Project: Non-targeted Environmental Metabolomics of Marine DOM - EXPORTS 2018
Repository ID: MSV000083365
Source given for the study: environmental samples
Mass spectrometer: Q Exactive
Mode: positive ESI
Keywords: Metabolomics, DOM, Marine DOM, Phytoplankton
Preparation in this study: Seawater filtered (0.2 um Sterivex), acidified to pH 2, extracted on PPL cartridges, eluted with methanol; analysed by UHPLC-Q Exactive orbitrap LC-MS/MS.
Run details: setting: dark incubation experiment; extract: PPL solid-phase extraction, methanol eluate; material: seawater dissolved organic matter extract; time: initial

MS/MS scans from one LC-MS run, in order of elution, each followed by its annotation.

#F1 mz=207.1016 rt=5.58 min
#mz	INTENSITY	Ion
105.070	22	C8H9+
107.086	15	C8H11+
119.086	58	C9H11+ loss of C3H4O3
123.080	15
133.101	44	C10H13+ loss of C2H2O3
135.080	14	C9H11O+ loss of C3H4O2
137.096	18	C9H13O+ loss of C3H2O2
144.147	12
147.080	48	C10H11O+ loss of C2H4O2
151.075	13	C9H11O2+ loss of C3H4O
161.096	88	C11H13O+ loss of CH2O2
163.111	14	C11H15O+ loss of CO2
165.091	29	C10H13O2+ loss of C2H2O
179.107	100	C11H15O2+ loss of CO
189.055	15
189.091	86	C12H13O2+ loss of H2O
189.141	24
207.101	49	C12H15O3+ precursor
-> Ion formula C12H15O3+; adduct and structure open.

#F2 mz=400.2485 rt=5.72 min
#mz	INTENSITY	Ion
120.081	1
144.081	2	C10H10N+
146.096	1
186.128	1
187.135	2
200.143	15	C14H18N+
212.143	2	C15H18N+
214.159	7	C15H20N+
215.167	36	C15H21N+•
270.222	4	C19H28N+
347.149	1
365.159	1
400.248	100	C24H34NO4+ precursor
-> Tentative composition C24H34NO4+.

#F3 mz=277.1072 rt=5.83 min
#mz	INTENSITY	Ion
121.028	100	C7H5O2+
121.065	11	C8H9O+
123.044	18	C7H7O2+
135.081	13	C9H11O+
161.096	6	C11H13O+
171.081	7	C12H11O+
183.065	14	C9H11O4+ loss of C6H6O
189.091	19	C12H13O2+ loss of C3H4O3
213.092	8	C14H13O2+ loss of CH2O2 + H2O
215.128	10
217.086	35	C13H13O3+ loss of C2H4O2
217.123	6
231.102	23	C14H15O3+ loss of CH2O2
231.137	7
259.097	28	C15H15O4+ loss of H2O
259.133	8
259.156	6
277.106	32	C15H17O5+ precursor
-> Ion formula C15H17O5+; adduct and structure open.

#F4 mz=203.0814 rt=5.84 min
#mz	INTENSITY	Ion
132.081	1
157.076	9	C10H9N2+ loss of CH2O2
157.101	2
159.092	50	C10H11N2+ loss of CO2
161.096	1
175.087	100	C10H11N2O+ loss of CO
203.082	39	C11H11N2O2+ precursor
-> Ion C11H11N2O2+, likely [M+H]+ of C11H10N2O2; structure open.
Ranked candidates for C11H10N2O2 [M+H]+: 6,7-dimethylquinoxaline-2-carboxylic acid, Cc1cc2ncc(C(=O)O)nc2cc1C 0.29 | other 0.71

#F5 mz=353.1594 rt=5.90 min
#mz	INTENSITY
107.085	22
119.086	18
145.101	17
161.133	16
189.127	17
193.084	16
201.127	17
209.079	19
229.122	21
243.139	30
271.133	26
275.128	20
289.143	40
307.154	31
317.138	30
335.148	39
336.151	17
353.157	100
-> No confident match or formula.

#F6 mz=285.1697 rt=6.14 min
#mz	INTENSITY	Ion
81.070	30	C6H9+
95.085	35	C7H11+
121.101	33	C9H13+
123.080	60
137.096	31	C9H13O+
137.133	88	C10H17+
147.080	33	C10H11O+
163.112	32	C11H15O+
165.091	76	C10H13O2+
179.106	32	C11H15O2+
181.085	32	C10H13O3+
193.086	53
203.143	29	C14H19O+ loss of CH6O4
211.096	100	C11H15O4+ loss of C4H10O
227.128	35	C12H19O4+ loss of C3H6O
240.056	38
249.148	50	C15H21O3+ loss of 2 H2O
267.159	65	C15H23O4+ loss of H2O
-> Ion formula C15H25O5+; adduct and structure open.

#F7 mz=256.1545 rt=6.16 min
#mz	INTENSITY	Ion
85.029	27	C4H5O2+
95.086	16	C7H11+
97.065	14	C6H9O+
107.086	13	C8H11+
121.065	9	C8H9O+
125.096	46	C8H13O+
137.096	43	C9H13O+
139.075	39	C8H11O2+
153.091	11	C9H13O2+
155.107	11	C9H15O2+
161.096	16	C11H13O+ loss of C2H9NO3
163.075	17	C10H11O2+ loss of C3H11NO2
179.107	31	C11H15O2+ loss of C2H7NO2
181.086	11	C10H13O3+ loss of C3H9NO
197.117	21	C11H17O3+ loss of C2H5NO
203.107	14	C13H15O2+ loss of 2 H2O + NH3
221.117	46	C13H17O3+ loss of H2O + NH3
239.128	100	C13H19O4+ loss of NH3
-> Ion C13H22NO4+, likely [M+NH4]+ of C13H18O4; structure open.

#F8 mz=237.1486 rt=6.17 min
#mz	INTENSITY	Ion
93.070	6	C7H9+
109.065	6	C7H9O+
121.065	7	C8H9O+
131.086	7	C10H11+
135.080	8	C9H11O+
137.060	6	C8H9O2+
149.096	7	C10H13O+ loss of C4H8O2
159.117	24	C12H15+ loss of C2H6O3
163.075	10	C10H11O2+ loss of C4H10O
173.133	7	C13H17+ loss of CH2O2 + H2O
177.091	6	C11H13O2+ loss of C3H8O
177.127	12	C12H17O+ loss of C2H4O2
179.107	6	C11H15O2+ loss of C3H6O
181.086	15	C10H13O3+ loss of C4H8
191.107	9	C12H15O2+ loss of C2H6O
219.102	6
219.138	15	C14H19O2+ loss of H2O
237.148	100	C14H21O3+ precursor
-> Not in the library, but it fragments like Eremofortin B (C=C(C)C1CC2(C)C(=CC1=O)C1OC1C(O)C2C) offset by -12.0000 = -C. That gives C14H20O3 ([M+H]+). Treat the relationship as a lead only.

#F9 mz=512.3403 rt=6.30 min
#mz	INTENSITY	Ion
84.081	20	C5H10N+
89.060	10
93.070	8	C7H9+
95.086	11	C7H11+
107.086	18	C8H11+
109.101	13	C8H13+
113.060	9	C6H9O2+
119.086	8	C9H11+
121.101	8	C9H13+
123.081	9
135.117	10	C10H15+
147.080	9	C10H11O+
384.266	18	C25H36O3+•
446.363	11	C28H48NO3+ loss of H2O2S
459.203	8
465.303	17	C27H45O4S+ loss of CH5NO
494.330	100	C28H48NO4S+ loss of H2O
512.341	81	C28H50NO5S+ precursor
-> Tentative composition C28H50NO5S+.

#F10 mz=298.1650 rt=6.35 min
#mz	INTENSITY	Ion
83.049	2
105.070	2
121.065	3
135.081	5	C9H11O+
151.075	10	C9H11O2+
165.128	2
175.112	2
179.070	3
181.086	2
189.127	4
193.122	2
199.112	2
217.122	25	C14H17O2+ loss of CH7NO3
235.133	16	C14H19O3+ loss of CH5NO2
245.118	2
263.128	28	C15H19O4+ loss of H2O + NH3
281.138	100	C15H21O5+ loss of NH3
298.167	2	C15H24NO5+ precursor
-> Ion C15H24NO5+, likely [M+NH4]+ of C15H20O5; structure open.

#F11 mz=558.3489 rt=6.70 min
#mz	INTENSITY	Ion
87.044	4	C4H7O2+
89.060	22	C4H9O2+
97.101	5	C7H13+
99.044	37	C5H7O2+
99.081	3
107.086	3
117.055	6	C5H9O3+
125.096	6	C8H13O+
133.086	15	C6H13O3+
143.107	5	C8H15O2+
177.112	4	C8H17O4+
215.128	100	C11H19O4+
259.155	16	C13H23O5+
303.180	11	C15H27O6+
347.208	4
430.294	13
523.307	6
541.319	3
-> Ion C25H52NO12+, likely [M+NH4]+ of C25H48O12; structure open.
Ranked candidates for C25H48O12 [M+NH4]+: O=C(O)CCCCCCCC(=O)OCCOCCOCCOCCOCCOCCOCCOCCO (in silico) 0.13 | O=C(CCCCCCCC(=O)OCCOCCOCCOCCO)OCCOCCOCCOCCO (in silico) 0.09 | other 0.78

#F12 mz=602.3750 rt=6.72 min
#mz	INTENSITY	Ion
81.070	10	C6H9+
87.044	15	C4H7O2+
89.060	96	C4H9O2+
99.044	100	C5H7O2+
99.080	20	C6H11O+
117.054	5	C5H9O3+
131.070	6	C6H11O3+
133.086	67	C6H13O3+
143.071	3
143.107	7	C8H15O2+
147.079	3
177.113	15	C8H17O4+
187.133	4	C10H19O3+
239.149	4
303.179	9
347.206	9
391.234	5
585.347	8	C27H53O13+ loss of NH3
-> Ion C27H56NO13+, likely [M+NH4]+ of C27H52O13; structure open.

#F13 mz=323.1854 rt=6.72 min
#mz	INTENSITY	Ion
109.065	11	C7H9O+
119.085	12	C9H11+
121.101	17	C9H13+
151.075	18	C9H11O2+
161.096	11	C11H13O+
171.117	14	C13H15+
189.127	11	C13H17O+
217.122	14	C14H17O2+
231.138	14	C15H19O2+ loss of C3H8O3
235.133	100	C14H19O3+ loss of C4H8O2
237.110	11
259.134	14	C16H19O3+ loss of C2H8O2
265.104	13
277.143	14	C16H21O4+ loss of C2H6O
287.164	18	C18H23O3+ loss of 2 H2O
305.138	18
305.174	22	C18H25O4+ loss of H2O
323.185	100	C18H27O5+ precursor
-> Ion formula C18H27O5+; adduct and structure open.

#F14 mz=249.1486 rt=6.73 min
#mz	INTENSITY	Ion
91.054	13	C7H7+
106.065	7
119.085	8	C9H11+
123.044	8	C7H7O2+
159.117	7	C12H15+ loss of C3H6O3
161.096	6	C11H13O+ loss of C4H8O2
185.133	6	C14H17+ loss of CH2O2 + H2O
189.090	7	C12H13O2+ loss of C3H8O
189.128	12	C13H17O+ loss of C2H4O2
191.106	7	C12H15O2+ loss of C3H6O
203.107	10	C13H15O2+ loss of C2H6O
203.144	9	C14H19O+ loss of CH2O2
207.114	12
207.137	9
213.128	18	C15H17O+ loss of 2 H2O
231.102	7
231.137	18
249.149	100	C15H21O3+ precursor
-> Ion C15H21O3+, likely [M+H]+ of C15H20O3; structure open.

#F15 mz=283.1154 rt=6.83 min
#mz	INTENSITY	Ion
107.086	9	C8H11+
109.065	4	C7H9O+
111.081	6	C7H11O+
113.060	10	C6H9O2+
121.101	5	C9H13+
123.080	8
139.000	9	C4H4NaO4+
161.096	4	C11H13O+
165.091	4	C10H13O2+
181.086	12	C10H13O3+
205.122	6
211.058	45	C8H12NaO5+ loss of C4H8O
219.138	6
223.133	10
225.112	5	C12H17O4+ loss of H3NaO2
247.133	6
265.144	12
283.115	100	C12H20NaO6+ precursor
-> Ion C12H20NaO6+, likely [M+Na]+ of C12H20O6; structure open.
Ranked candidates for C12H20O6 [M+Na]+: bis(1-methoxypropan-2-yl) (Z)-but-2-enedioate, COCC(C)OC(=O)C=CC(=O)OC(C)COC 0.09 | bis(1-hydroxybutyl) (Z)-but-2-enedioate, CCCC(O)OC(=O)C=CC(=O)OC(O)CCC 0.04 | other 0.87

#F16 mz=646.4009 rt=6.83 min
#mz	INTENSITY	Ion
81.070	5	C6H9+
83.086	3
87.044	6	C4H7O2+
89.060	38	C4H9O2+
97.101	6	C7H13+
99.044	34	C5H7O2+
99.081	5	C6H11O+
107.086	3
125.096	8	C8H13O+
133.086	23	C6H13O3+
143.106	3
177.112	7	C8H17O4+
215.128	100	C11H19O4+
259.154	17	C13H23O5+
303.181	10	C15H27O6+
347.207	6	C17H31O7+
391.233	4
479.288	2
-> Ion C29H60NO14+, likely [M+NH4]+ of C29H56O14; structure open.
Ranked candidates for C29H56O14 [M+NH4]+: O=C(O)CCCCCCCC(=O)OCCOCCOCCOCCOCCOCCOCCOCCOCCOCCO (in silico) 0.16 | other 0.84

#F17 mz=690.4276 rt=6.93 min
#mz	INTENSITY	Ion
79.054	4	C6H7+
87.044	12	C4H7O2+
89.060	60	C4H9O2+
97.101	6	C7H13+
99.044	100	C5H7O2+
99.081	14	C6H11O+
109.073	4
117.055	7	C5H9O3+
133.086	41	C6H13O3+
143.107	8	C8H15O2+
177.112	9	C8H17O4+
208.044	5
215.128	66	C11H19O4+
259.154	12	C13H23O5+
303.180	9	C15H27O6+
334.833	5
437.210	5
655.386	6
-> Ion C31H64NO15+, likely [M+NH4]+ of C31H60O15; structure open.
Ranked candidates for C31H60O15 [M+NH4]+: C#CCOCCOCCOCCOCCOCCOCCOCCOCCOCCOCCOCCOCCOCCOCCO 0.18 | C=CC(=O)OCCOCCOCCOCCOCCOCCOCCOCCOCCOCCOCCOCCOCCOCC 0.06 | other 0.76

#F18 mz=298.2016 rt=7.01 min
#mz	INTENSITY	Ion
95.086	3
102.055	27	C4H8NO2+
139.112	100	C9H15O+
142.086	7	C7H12NO2+
160.097	8	C7H14NO3+
179.106	4
203.106	4	C13H15O2+ loss of C3H13NO2
221.118	3
235.133	4	C14H19O3+ loss of C2H9NO
245.117	3
245.154	4
252.196	8	C15H26NO2+ loss of CH2O2
263.128	8
263.165	5	C16H23O3+ loss of H2O + NH3
270.207	4
281.138	12
281.174	7	C16H25O4+ loss of NH3
298.201	82	C16H28NO4+ precursor
-> Ion formula C16H28NO4+; adduct and structure open.

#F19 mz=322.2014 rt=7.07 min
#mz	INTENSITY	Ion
97.065	7	C6H9O+
99.044	4	C5H7O2+
107.086	4	C8H11+
111.080	5	C7H11O+
113.060	5	C6H9O2+
121.065	15	C8H9O+
124.076	8	C7H10NO+
138.091	4	C8H12NO+
220.134	7	C13H18NO2+
259.133	4	C16H19O3+ loss of C2H9NO
286.181	5	C18H24NO2+ loss of 2 H2O
287.128	4
287.164	5	C18H23O3+ loss of H2O + NH3
304.159	5
304.191	26	C18H26NO3+ loss of H2O
305.138	8
305.176	9	C18H25O4+ loss of NH3
322.202	100	C18H28NO4+ precursor
-> Ion formula C18H28NO4+; adduct and structure open.

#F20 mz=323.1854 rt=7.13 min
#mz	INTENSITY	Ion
109.065	34	C7H9O+
119.086	30	C9H11+
133.101	31	C10H13+
149.096	27	C10H13O+
151.075	29	C9H11O2+
159.116	29	C12H15+
189.127	31	C13H17O+
207.138	43	C13H19O2+
220.177	33
231.139	30	C15H19O2+ loss of C3H8O3
235.130	28
259.168	34
265.105	42
277.146	29
287.164	42	C18H23O3+ loss of 2 H2O
305.138	39
305.175	77	C18H25O4+ loss of H2O
323.184	100	C18H27O5+ precursor
-> Ion formula C18H27O5+; adduct and structure open.
Ranked candidates for C18H26O5 [M+H]+: C=CCCC1C(=O)OC2OC3(C)CCC4C(C)CCC1C24OO3 0.08 | C=C1COC2OC3OC4(C)CCC5C(C)CCC(C12C)C35OO4 0.05 | other 0.87

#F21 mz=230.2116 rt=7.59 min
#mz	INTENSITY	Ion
81.070	30	C6H9+
83.086	35	C6H11+
93.070	17	C7H9+
95.086	43	C7H11+
97.065	21	C6H9O+
97.101	46	C7H13+
107.086	27	C8H11+
109.101	20	C8H13+
111.080	19	C7H11O+
111.117	16	C8H15+
121.101	51	C9H13+
125.096	18	C8H13O+
135.117	31	C10H15+ loss of C3H13NO2
139.112	17
177.164	100	C13H21+ loss of 2 H2O + NH3
195.138	18
195.174	49	C13H23O+ loss of H2O + NH3
212.201	28	C13H26NO+ loss of H2O
-> Ion formula C13H28NO2+; adduct and structure open. Class: Fatty Acyls.

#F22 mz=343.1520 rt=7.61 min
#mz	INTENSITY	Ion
95.085	3	C7H11+
97.065	2	C6H9O+
107.086	3	C8H11+
109.101	2	C8H13+
113.060	2	C6H9O2+
121.064	2	C8H9O+
123.041	4	C5H8NaO2+
137.058	2	C6H10NaO2+
137.096	2	C9H13O+
139.074	2	C6H12NaO2+
155.069	2	C6H12NaO3+
281.150	2
285.148	2	C18H21O3+ loss of H3NaO2
297.149	2
303.159	2	C18H23O4+ loss of HNaO
325.142	24	C18H22NaO4+ loss of H2O
325.179	2
343.152	100	C18H24NaO5+ precursor
-> Ion C18H24NaO5+, likely [M+Na]+ of C18H24O5; structure open.

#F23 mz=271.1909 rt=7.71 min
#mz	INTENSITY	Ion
95.086	28	C7H11+
97.065	24	C6H9O+
99.071	46
100.075	69
101.078	49
107.085	30	C8H11+
109.101	79	C8H13+
111.080	28	C7H11O+
115.076	23	C6H11O2+
119.085	24	C9H11+
123.080	23
149.132	100	C11H17+
154.113	24
207.175	31	C14H23O+ loss of CH2O2 + H2O
228.150	43
235.170	34	C15H23O2+ loss of 2 H2O
253.180	72	C15H25O3+ loss of H2O
271.195	26
-> Ion formula C15H27O4+; adduct and structure open.

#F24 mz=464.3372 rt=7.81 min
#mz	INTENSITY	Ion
81.070	8	C6H9+
93.070	9	C7H9+
95.086	6	C7H11+
97.065	20	C6H9O+
98.097	78	C6H12N+
99.044	9	C5H7O2+
109.065	10	C7H9O+
111.080	7	C7H11O+
113.059	10	C6H9O2+
115.075	7	C6H11O2+
123.080	10
139.075	6	C8H11O2+
142.122	14	C8H16NO+
383.183	8
411.220	6
446.325	8
447.196	6
464.339	100	C27H46NO5+ precursor
-> Ion formula C27H46NO5+; adduct and structure open.

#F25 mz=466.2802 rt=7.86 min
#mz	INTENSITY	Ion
84.045	8	C4H6NO+
95.049	6	C6H7O+
97.065	17	C6H9O+
99.044	10	C5H7O2+
101.060	7	C5H9O2+
102.055	14	C4H8NO2+
113.060	6	C6H9O2+
121.101	5	C9H13+
123.080	10
124.076	10	C7H10NO+
142.086	9	C7H12NO2+
169.085	5	C9H13O3+
222.150	6
234.148	10	C14H20NO2+
385.200	6	C23H29O5+ loss of C2H11NO2
431.204	6
448.270	100	C25H38NO6+ loss of H2O
466.282	79	C25H40NO7+ precursor
-> Ion formula C25H40NO7+; adduct and structure open.

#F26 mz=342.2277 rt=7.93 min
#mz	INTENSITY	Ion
107.086	41	C8H11+
149.096	29	C10H13O+
159.117	31	C12H15+
161.132	29	C12H17+
179.106	30	C11H15O2+
205.123	51
233.117	60
235.172	41
243.176	27
247.134	52	C15H19O3+ loss of C3H13NO2
251.128	33
261.185	51	C17H25O2+ loss of CH7NO3
271.169	52	C18H23O2+ loss of H9NO3
289.180	62	C18H25O3+ loss of 2 H2O + NH3
307.154	43
307.190	100	C18H27O4+ loss of H2O + NH3
325.168	32
325.195	29
-> Ion C18H32NO5+, likely [M+NH4]+ of C18H28O5; structure open.

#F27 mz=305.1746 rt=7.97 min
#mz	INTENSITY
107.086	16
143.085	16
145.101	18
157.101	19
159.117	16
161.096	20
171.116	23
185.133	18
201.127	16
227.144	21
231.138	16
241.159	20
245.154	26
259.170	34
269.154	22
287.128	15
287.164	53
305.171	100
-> No annotation.

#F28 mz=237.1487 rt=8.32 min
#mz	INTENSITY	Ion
95.085	21	C7H11+
107.086	29	C8H11+
119.086	22	C9H11+
121.101	35	C9H13+
123.080	27
133.101	24	C10H13+
137.096	42	C9H13O+
159.117	30	C12H15+ loss of C2H6O3
161.096	24	C11H13O+ loss of C3H8O2
173.133	29	C13H17+ loss of CH2O2 + H2O
177.091	24
177.128	38	C12H17O+ loss of C2H4O2
179.069	35
179.107	100	C11H15O2+ loss of C3H6O
191.143	41	C13H19O+ loss of CH2O2
195.139	24
219.138	62	C14H19O2+ loss of H2O
237.147	98	C14H21O3+ precursor
-> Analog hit: Dihydroartemisinin | CC1CCC2C(C)C(O)OC3OC4(C)CCC1C32OO4 | [M+H-2H2O]+ | delta -12.0000 | -C. That gives C14H21O3+. Treat the relationship as a lead only.

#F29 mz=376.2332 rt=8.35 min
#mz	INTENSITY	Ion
83.086	9	C6H11+
89.060	100	C4H9O2+
95.085	15	C7H11+
97.065	23	C6H9O+
99.044	17	C5H7O2+
101.096	21	C6H13O+
113.060	16	C6H9O2+
123.080	26
145.122	58	C8H17O2+
151.075	25	C9H11O2+
179.070	14	C10H11O3+
197.081	97	C10H13O4+
223.097	10
241.106	13
267.123	9
285.133	41
303.144	32	C14H23O7+ loss of C4H11N
359.208	48
-> Ion C18H34NO7+, likely [M+NH4]+ of C18H30O7; structure open.
